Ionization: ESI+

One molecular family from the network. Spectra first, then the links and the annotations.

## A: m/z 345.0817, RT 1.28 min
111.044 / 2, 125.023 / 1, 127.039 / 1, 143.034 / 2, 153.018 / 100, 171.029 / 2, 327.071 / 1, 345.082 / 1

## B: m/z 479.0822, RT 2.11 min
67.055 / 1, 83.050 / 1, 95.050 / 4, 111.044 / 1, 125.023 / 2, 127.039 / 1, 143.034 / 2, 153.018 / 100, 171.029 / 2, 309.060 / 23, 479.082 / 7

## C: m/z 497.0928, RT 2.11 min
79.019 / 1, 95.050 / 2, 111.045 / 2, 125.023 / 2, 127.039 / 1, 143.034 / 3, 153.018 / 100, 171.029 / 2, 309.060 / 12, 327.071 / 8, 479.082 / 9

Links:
C vs B: delta m/z 18.011, +H2O
C vs A: delta m/z 152.011, +C7H4O4

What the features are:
C: Fragments: 309.060 C14H13O8+, 153.018 C7H5O4+. [M+H]+ of 3,4-di-O-galloylquinic acid (C21H20O14); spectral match. O=C(OC1CC(O)(C(=O)O)CC(O)C1OC(=O)c1cc(O)c(O)c(O)c1)c1cc(O)c(O)c(O)c1
B: Composition C21H19O13+; not identified further.
A: Composition C14H17O10+; not identified further.
